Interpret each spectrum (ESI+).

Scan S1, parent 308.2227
- 122.060 | 73 C7H8NO+;
- 123.067 | 34;
- 136.076 | 82 C8H10NO+;
- 179.131 | 125 C11H17NO+•;
- 180.136 | 25;
- 192.139 | 36 C12H18NO+;
- 262.217 | 144 C17H28NO+;
- 263.219 | 25;
- 290.212 | 747 C18H28NO2+;
- 291.216 | 134;
- 292.219 | 25;
- 308.223 | 1000 precursor
Call: Composition C18H30NO3+; not identified further. Likely class: Pyridines and derivatives. Eluted at 3.4 min.

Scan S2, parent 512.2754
- 140.070 | 45 C7H10NO2+;
- 158.081 | 35;
- 192.139 | 44 C12H18NO+;
- 206.118 | 75 C12H16NO2+;
- 435.228 | 1000 C22H37NaO5P+;
- 436.232 | 322;
- 437.233 | 52;
- 452.255 | 52 C22H40NNaO5P+;
- 477.238 | 58;
- 495.249 | 640 C24H41NaO7P+;
- 496.251 | 191;
- 497.259 | 34;
- 510.254 | 41;
- 512.276 | 567 precursor
Call: Level 4: C24H44NO7P | [M+Na]+. Eluted at 3.5 min.

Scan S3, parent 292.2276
- 107.073 | 37;
- 120.081 | 81 C8H10N+;
- 121.088 | 32;
- 134.096 | 22;
- 163.136 | 99 C11H17N+•;
- 176.144 | 69 C12H18N+;
- 246.222 | 152 C17H28N+;
- 247.225 | 31;
- 274.217 | 687 C18H28NO+;
- 275.221 | 122;
- 292.228 | 1000 precursor
Call: Likely formula C18H29NO2 ([M+H]+, ion C18H30NO2+). Eluted at 3.5 min.

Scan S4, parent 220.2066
- 81.071 | 25;
- 93.071 | 54 C7H9+;
- 95.085 | 32 C7H11+;
- 105.070 | 39 C8H9+;
- 107.085 | 124 C8H11+;
- 109.102 | 39 C8H13+;
- 119.086 | 38 C9H11+;
- 121.101 | 55 C9H13+;
- 123.117 | 22 C9H15+;
- 135.117 | 83 C10H15+;
- 147.117 | 29 C11H15+;
- 149.133 | 28 C11H17+;
- 191.178 | 21;
- 220.207 | 1000 precursor
Call: Composition C15H26N+; not identified further. Eluted at 3.6 min.

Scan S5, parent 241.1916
- 72.045 | 103 C3H6NO+;
- 86.059 | 122;
- 86.096 | 153 C5H12N+;
- 95.086 | 101 C7H11+;
- 100.113 | 1000 C6H14N+;
- 101.115 | 106;
- 114.091 | 304 C6H12NO+;
- 127.050 | 115 C5H7N2O2+;
- 128.107 | 520 C7H14NO+;
- 154.159 | 376 C10H20N+;
- 168.174 | 437 C11H22N+;
- 182.152 | 131;
- 213.195 | 284;
- 241.193 | 216 precursor
Call: Composition C13H25N2O2+; not identified further. Likely class: Carboxylic acids and derivatives. Eluted at 3.6 min.

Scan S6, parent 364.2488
- 93.072 | 20;
- 99.045 | 57 C5H7O2+;
- 135.117 | 20 C10H15+;
- 145.049 | 368 C6H9O4+;
- 146.056 | 45;
- 178.099 | 29;
- 184.077 | 35 C12H10NO+;
- 188.090 | 45;
- 220.206 | 79 C15H26N+;
- 246.222 | 128 C17H28N+;
- 247.223 | 27;
- 328.134 | 31;
- 362.216 | 47;
- 364.249 | 1000 precursor
Call: Composition C21H34NO4+; not identified further. Eluted at 3.6 min.

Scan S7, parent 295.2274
- 79.054 | 324 C6H7+;
- 81.070 | 451 C6H9+;
- 91.054 | 403 C7H7+;
- 93.070 | 491 C7H9+;
- 95.086 | 371 C7H11+;
- 105.070 | 455 C8H9+;
- 107.085 | 352 C8H11+;
- 119.086 | 371 C9H11+;
- 133.100 | 427 C10H13+;
- 147.117 | 462 C11H15+;
- 151.113 | 1000 C10H15O+;
- 163.112 | 525 C11H15O+;
- 165.127 | 436 C11H17O+;
- 277.219 | 379
Call: Composition C18H31O3+; not identified further. Likely class: Fatty Acyls. Eluted at 3.8 min.

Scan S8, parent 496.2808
- 142.086 | 51 C7H12NO2+;
- 176.144 | 55 C12H18N+;
- 419.233 | 1000;
- 420.236 | 333;
- 421.239 | 51;
- 436.260 | 91 C22H40NNaO4P+;
- 437.263 | 38;
- 461.245 | 31;
- 479.255 | 456 C24H41NaO6P+;
- 480.258 | 148;
- 496.281 | 411 precursor
Call: Best formula C24H44NO6P as [M+Na]+; not identified further. Eluted at 3.9 min.

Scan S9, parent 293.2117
- 79.055 | 395 C6H7+;
- 91.055 | 409 C7H7+;
- 93.070 | 595 C7H9+;
- 95.086 | 343 C7H11+;
- 105.071 | 451 C8H9+;
- 109.066 | 464 C7H9O+;
- 117.071 | 559 C9H9+;
- 119.087 | 407;
- 121.100 | 312;
- 129.070 | 422 C10H9+;
- 135.081 | 1000 C9H11O+;
- 145.100 | 422;
- 149.097 | 470;
- 157.103 | 295
Call: Composition C18H29O3+; not identified further. Eluted at 4.1 min.

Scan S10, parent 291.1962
- 81.034 | 1000 C5H5O+;
- 81.070 | 459 C6H9+;
- 91.054 | 530 C7H7+;
- 93.070 | 613 C7H9+;
- 95.086 | 860 C7H11+;
- 105.071 | 665 C8H9+;
- 107.049 | 824 C7H7O+;
- 123.081 | 701;
- 131.086 | 781 C10H11+;
- 135.116 | 507 C10H15+;
- 145.065 | 461;
- 159.117 | 695 C12H15+;
- 163.112 | 463 C11H15O+;
- 275.201 | 562
Call: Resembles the [M+H-H2O]+ spectrum of FA 18:3;O2 (m/z 293.2111); the precursor differs by -H2. Ion formula C18H27O3+. Treat the relationship as a lead only. Eluted at 4.2 min.

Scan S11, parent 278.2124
- 93.070 | 68 C7H9+;
- 95.086 | 69 C7H11+;
- 107.086 | 203 C8H11+;
- 109.102 | 43 C8H13+;
- 121.102 | 219 C9H13+;
- 133.102 | 45 C10H13+;
- 135.117 | 118 C10H15+;
- 149.134 | 56;
- 177.165 | 299;
- 189.165 | 55 C14H21+;
- 250.218 | 85 C16H28NO+;
- 260.202 | 818 C17H26NO+;
- 261.205 | 155;
- 278.213 | 1000 precursor
Call: Composition C17H28NO2+; not identified further. Eluted at 4.2 min.
Possible structures for C17H27NO2 [M+H]+ (probability): Stenine, CCC1C2CCCCN3CCC(C4C(C)C(=O)OC14)C23, p=0.21 | other, p=0.79

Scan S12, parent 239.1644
- 79.054 | 231 C6H7+;
- 81.033 | 283 C5H5O+;
- 91.055 | 285 C7H7+;
- 93.070 | 106 C7H9+;
- 95.051 | 146;
- 95.085 | 187 C7H11+;
- 105.070 | 349 C8H9+;
- 109.102 | 162 C8H13+;
- 117.069 | 123;
- 119.085 | 260 C9H11+;
- 123.081 | 194;
- 137.096 | 168 C9H13O+;
- 141.091 | 1000 C8H13O2+;
- 177.129 | 305 C12H17O+
Call: Composition C14H23O3+; not identified further. Eluted at 4.4 min.

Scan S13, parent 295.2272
- 81.070 | 663 C6H9+;
- 91.055 | 801 C7H7+;
- 93.071 | 651 C7H9+;
- 95.086 | 857 C7H11+;
- 105.070 | 835 C8H9+;
- 107.086 | 872 C8H11+;
- 119.086 | 768 C9H11+;
- 121.101 | 535 C9H13+;
- 133.101 | 659 C10H13+;
- 145.102 | 646 C11H13+;
- 147.117 | 1000 C11H15+;
- 151.112 | 883 C10H15O+;
- 163.113 | 507 C11H15O+;
- 171.119 | 547
Call: Likely formula C18H30O3 ([M+H]+, ion C18H31O3+). Eluted at 4.4 min.

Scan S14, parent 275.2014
- 81.070 | 214 C6H9+;
- 91.055 | 461 C7H7+;
- 93.070 | 212 C7H9+;
- 95.086 | 214 C7H11+;
- 105.070 | 1000 C8H9+;
- 117.070 | 184 C9H9+;
- 119.086 | 622 C9H11+;
- 131.086 | 345 C10H11+;
- 133.102 | 858 C10H13+;
- 134.104 | 148;
- 145.102 | 350 C11H13+;
- 147.116 | 186;
- 149.094 | 145;
- 275.201 | 249 precursor
Call: Composition C18H27O2+; not identified further. Likely class: Fatty Acyls. Eluted at 4.5 min.

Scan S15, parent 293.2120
- 79.056 | 464;
- 81.070 | 870 C6H9+;
- 91.056 | 314;
- 93.070 | 343 C7H9+;
- 95.050 | 343 C6H7O+;
- 95.086 | 370 C7H11+;
- 105.070 | 697 C8H9+;
- 117.070 | 255 C9H9+;
- 119.086 | 302 C9H11+;
- 131.085 | 263 C10H11+;
- 133.101 | 405 C10H13+;
- 147.117 | 261 C11H15+;
- 151.112 | 1000 C10H15O+;
- 159.116 | 353 C12H15+
Call: Composition C18H29O3+; not identified further. Eluted at 4.5 min.

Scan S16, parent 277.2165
- 79.054 | 482 C6H7+;
- 81.071 | 446;
- 91.055 | 487 C7H7+;
- 93.070 | 1000 C7H9+;
- 95.085 | 639 C7H11+;
- 105.070 | 538 C8H9+;
- 107.086 | 671 C8H11+;
- 121.102 | 399 C9H13+;
- 131.085 | 367 C10H11+;
- 133.102 | 572 C10H13+;
- 135.117 | 354 C10H15+;
- 147.117 | 497 C11H15+;
- 161.132 | 359 C12H17+;
- 277.215 | 369 precursor
Call: Composition C18H29O2+; not identified further. Eluted at 4.6 min.

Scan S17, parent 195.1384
- 77.040 | 242;
- 79.055 | 367 C6H7+;
- 81.070 | 630 C6H9+;
- 83.050 | 228;
- 91.055 | 1000 C7H7+;
- 93.070 | 454 C7H9+;
- 95.050 | 188 C6H7O+;
- 95.086 | 322 C7H11+;
- 105.045 | 363;
- 105.071 | 397 C8H9+;
- 107.087 | 309 C8H11+;
- 117.069 | 229;
- 131.086 | 228 C10H11+;
- 133.101 | 169 C10H13+
Call: Composition C12H19O2+; not identified further. Eluted at 4.7 min.

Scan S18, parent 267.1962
- 81.033 | 292 C5H5O+;
- 81.071 | 281 C6H9+;
- 91.053 | 240;
- 93.070 | 279 C7H9+;
- 95.050 | 190 C6H7O+;
- 105.070 | 294 C8H9+;
- 107.051 | 313;
- 109.103 | 167;
- 119.086 | 191 C9H11+;
- 131.086 | 171 C10H11+;
- 135.081 | 342 C9H11O+;
- 137.097 | 241;
- 151.112 | 1000 C10H15O+;
- 167.106 | 405 C10H15O2+
Call: Composition C16H27O3+; not identified further. Eluted at 4.8 min.

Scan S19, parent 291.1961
- 67.054 | 220 C5H7+;
- 79.055 | 182 C6H7+;
- 91.055 | 300 C7H7+;
- 93.070 | 142 C7H9+;
- 95.050 | 682 C6H7O+;
- 95.086 | 141 C7H11+;
- 105.070 | 249 C8H9+;
- 107.050 | 160 C7H7O+;
- 121.065 | 204 C8H9O+;
- 129.070 | 140 C10H9+;
- 131.085 | 289 C10H11+;
- 147.081 | 190 C10H11O+;
- 149.097 | 146 C10H13O+;
- 151.112 | 1000 C10H15O+
Call: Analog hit: FA 18:3;O2 | [M+H-H2O]+ | delta -2.0157 | -H2. Ion formula C18H27O3+. The scaffold is a hypothesis. Eluted at 4.9 min.

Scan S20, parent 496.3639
- 95.085 | 40;
- 107.049 | 65 C7H7O+;
- 113.059 | 43;
- 120.047 | 37;
- 123.042 | 63;
- 123.080 | 61;
- 144.101 | 106;
- 235.169 | 58 C15H23O2+;
- 236.150 | 1000 C10H22NO5+;
- 237.154 | 105;
- 246.221 | 86 C17H28N+;
- 262.218 | 114;
- 478.355 | 128 C28H48NO5+;
- 496.365 | 720 precursor
Call: LDGTS 18:3, C28H49NO6, [M+H]+; lyso-DGTS or lyso-DGTA betaine lipid by its class-specific fragments. The chain is known only by its carbons and double bonds. Eluted at 4.9 min.

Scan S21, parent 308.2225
- 107.086 | 46 C8H11+;
- 123.078 | 57;
- 138.129 | 52;
- 164.107 | 639 C10H14NO+;
- 165.111 | 84;
- 192.139 | 1000 C12H18NO+;
- 193.141 | 133;
- 244.208 | 31;
- 262.220 | 78;
- 290.211 | 91 C18H28NO2+;
- 293.211 | 69
Call: Likely formula C18H29NO3 ([M+H]+, ion C18H30NO3+). Eluted at 4.9 min.
Possible structures for C18H29NO3 [M+H]+ (probability): CCCCCc1ccc(C(=O)CCCCCCCC(=O)O)[nH]1 (in silico), p=0.15 | other, p=0.85

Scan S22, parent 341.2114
- 91.055 | 120;
- 95.085 | 154 C7H11+;
- 105.070 | 297 C8H9+;
- 107.086 | 219 C8H11+;
- 109.101 | 125 C8H13+;
- 119.086 | 521 C9H11+;
- 121.102 | 325 C9H13+;
- 133.101 | 1000 C10H13+;
- 134.104 | 107;
- 135.116 | 141 C10H15+;
- 145.101 | 112 C11H13+;
- 147.117 | 631 C11H15+;
- 203.179 | 240 C15H23+;
- 247.170 | 127 C16H23O2+
Call: Composition C22H29O3+; not identified further. Eluted at 4.9 min.
Possible structures for C22H28O3 [M+H]+ (probability): CC1=CCC2(C)CC=C(C(C)C)C2C(OC(=O)c2ccc(O)cc2)C1, p=0.30 | CC1=CCC2=C(C)CC(OC(=O)c3ccc(O)cc3)C(C(C)C)CC12, p=0.12 | CC(C)C1=C2CCC(COC(=O)c3ccc(O)cc3)=CCC2(C)CC1, p=0.06 | CC(C)C1=C2CCC(COC(=O)c3cccc(O)c3)=CCC2(C)CC1, p=0.06 | C=CC1(C)CCC(C(=C)COC(=O)c2ccccc2O)CC1C(=C)C, p=0.04 | other, p=0.42

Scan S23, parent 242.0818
- 130.029 | 272;
- 141.070 | 66 C11H9+;
- 168.081 | 44 C12H10N+;
- 196.076 | 94 C13H10NO+;
- 224.071 | 1000 C14H10NO2+;
- 225.075 | 116
Call: Composition C14H12NO3+; not identified further. Eluted at 5.0 min.

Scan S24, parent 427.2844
- 113.060 | 146 C6H9O2+;
- 131.086 | 303 C10H11+;
- 161.096 | 116 C11H13O+;
- 173.097 | 194 C12H13O+;
- 175.112 | 121 C12H15O+;
- 267.174 | 733 C19H23O+;
- 268.178 | 151;
- 273.185 | 145 C18H25O2+;
- 297.221 | 129 C21H29O+;
- 351.232 | 151 C24H31O2+;
- 391.265 | 134 C27H35O2+;
- 409.274 | 352 C27H37O3+;
- 410.277 | 101;
- 427.285 | 1000 precursor
Call: Composition C27H39O4+; not identified further. Likely class: Steroids and steroid derivatives. Eluted at 5.1 min.

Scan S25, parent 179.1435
- 67.055 | 290 C5H7+;
- 79.055 | 703 C6H7+;
- 81.034 | 234 C5H5O+;
- 81.070 | 614 C6H9+;
- 83.050 | 249 C5H7O+;
- 91.055 | 1000 C7H7+;
- 93.071 | 511;
- 95.050 | 219 C6H7O+;
- 95.086 | 371 C7H11+;
- 97.065 | 239 C6H9O+;
- 105.044 | 344;
- 105.070 | 472 C8H9+;
- 107.049 | 298 C7H7O+;
- 119.086 | 351 C9H11+
Call: Composition C12H19O+; not identified further. Eluted at 5.2 min.

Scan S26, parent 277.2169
- 79.055 | 495 C6H7+;
- 81.070 | 323 C6H9+;
- 91.055 | 531 C7H7+;
- 93.070 | 1000 C7H9+;
- 105.045 | 253;
- 105.070 | 513 C8H9+;
- 107.086 | 562 C8H11+;
- 119.086 | 283 C9H11+;
- 121.102 | 263 C9H13+;
- 133.102 | 256 C10H13+;
- 135.117 | 312 C10H15+;
- 147.117 | 267 C11H15+;
- 151.112 | 243 C10H15O+;
- 277.216 | 395 precursor
Call: Composition C18H29O2+; not identified further. Eluted at 5.2 min.

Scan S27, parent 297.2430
- 79.054 | 200 C6H7+;
- 81.071 | 295 C6H9+;
- 91.055 | 305 C7H7+;
- 93.070 | 284 C7H9+;
- 95.086 | 306 C7H11+;
- 99.081 | 245 C6H11O+;
- 105.070 | 407 C8H9+;
- 107.086 | 234 C8H11+;
- 119.085 | 331 C9H11+;
- 121.101 | 222 C9H13+;
- 147.117 | 1000 C11H15+;
- 151.112 | 399 C10H15O+;
- 163.112 | 254 C11H15O+;
- 165.128 | 240 C11H17O+
Call: Likely formula C18H32O3 ([M+H]+, ion C18H33O3+). Eluted at 5.3 min.

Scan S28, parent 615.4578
- 317.209 | 1000 C18H30NaO3+;
- 318.213 | 507;
- 319.224 | 484 C18H32NaO3+;
- 320.228 | 104;
- 323.146 | 36
Call: Composition C36H64NaO6+; not identified further. Eluted at 5.3 min.

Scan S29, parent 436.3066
- 120.045 | 1000 C7H6NO+;
- 121.049 | 56;
- 132.045 | 117 C8H6NO+;
- 138.055 | 237 C7H8NO2+;
- 146.059 | 77 C9H8NO+;
- 174.055 | 166 C10H8NO2+;
- 244.170 | 517 C16H22NO+;
- 245.176 | 56;
- 258.185 | 61 C17H24NO+;
- 262.181 | 211 C16H24NO2+;
- 382.273 | 103 C25H36NO2+;
- 400.285 | 282 C25H38NO3+;
- 401.291 | 86;
- 418.295 | 144 C25H40NO4+
Call: Composition C25H42NO5+; not identified further. Eluted at 5.4 min.

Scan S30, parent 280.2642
- 81.069 | 683 C6H9+;
- 83.086 | 263 C6H11+;
- 91.054 | 218 C7H7+;
- 93.070 | 238 C7H9+;
- 95.086 | 1000 C7H11+;
- 105.070 | 220 C8H9+;
- 107.086 | 178 C8H11+;
- 109.102 | 373 C8H13+;
- 119.086 | 245 C9H11+;
- 121.101 | 221 C9H13+;
- 123.117 | 255 C9H15+;
- 133.102 | 286 C10H13+;
- 135.118 | 194 C10H15+;
- 147.118 | 253 C11H15+
Call: Composition C18H34NO+; not identified further. Likely class: Fatty Acyls. Eluted at 5.7 min.

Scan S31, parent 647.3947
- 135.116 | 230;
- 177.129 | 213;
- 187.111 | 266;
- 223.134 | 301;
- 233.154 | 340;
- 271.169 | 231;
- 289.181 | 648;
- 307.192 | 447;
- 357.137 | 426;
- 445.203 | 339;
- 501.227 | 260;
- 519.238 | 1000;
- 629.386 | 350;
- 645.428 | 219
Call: Unassigned. Eluted at 5.8 min.

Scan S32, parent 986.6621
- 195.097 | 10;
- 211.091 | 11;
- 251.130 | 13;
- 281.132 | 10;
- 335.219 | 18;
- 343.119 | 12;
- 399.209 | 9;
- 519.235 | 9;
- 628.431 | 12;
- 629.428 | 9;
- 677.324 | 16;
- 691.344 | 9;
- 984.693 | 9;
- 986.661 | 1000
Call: Unknown. Eluted at 6.0 min.

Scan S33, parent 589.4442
- 95.085 | 102 C7H11+;
- 99.080 | 189 C6H11O+;
- 107.085 | 114 C8H11+;
- 121.100 | 105;
- 123.042 | 101;
- 135.116 | 204 C10H15+;
- 147.117 | 200 C11H15+;
- 151.111 | 180 C10H15O+;
- 161.133 | 191 C12H17+;
- 179.143 | 505 C12H19O+;
- 277.217 | 1000 C18H29O2+;
- 278.223 | 205;
- 279.233 | 119 C18H31O2+;
- 295.229 | 208
Call: Composition C36H61O6+; not identified further. Eluted at 6.0 min.

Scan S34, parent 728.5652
- 123.041 | 79;
- 181.083 | 63;
- 197.077 | 72;
- 209.079 | 65;
- 259.243 | 139 C19H31+;
- 272.259 | 159 C16H34NO2+;
- 276.268 | 1000 C19H34N+;
- 277.271 | 174;
- 294.280 | 77 C19H36NO+;
- 368.317 | 130 C22H42NO3+;
- 530.490 | 241;
- 531.497 | 64;
- 548.500 | 111;
- 710.564 | 63
Call: Likely formula C41H77NO9 ([M+H]+, ion C41H78NO9+). Likely class: Sphingolipids. Eluted at 7.2 min.

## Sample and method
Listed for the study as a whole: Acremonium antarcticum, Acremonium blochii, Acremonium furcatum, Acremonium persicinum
Acquired on: impact HD
Preparation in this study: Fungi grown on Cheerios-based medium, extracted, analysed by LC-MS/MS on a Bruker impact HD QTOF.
Method: LC-MS/MS, Bruker impact HD
Medium: Cheerios-based medium
Project: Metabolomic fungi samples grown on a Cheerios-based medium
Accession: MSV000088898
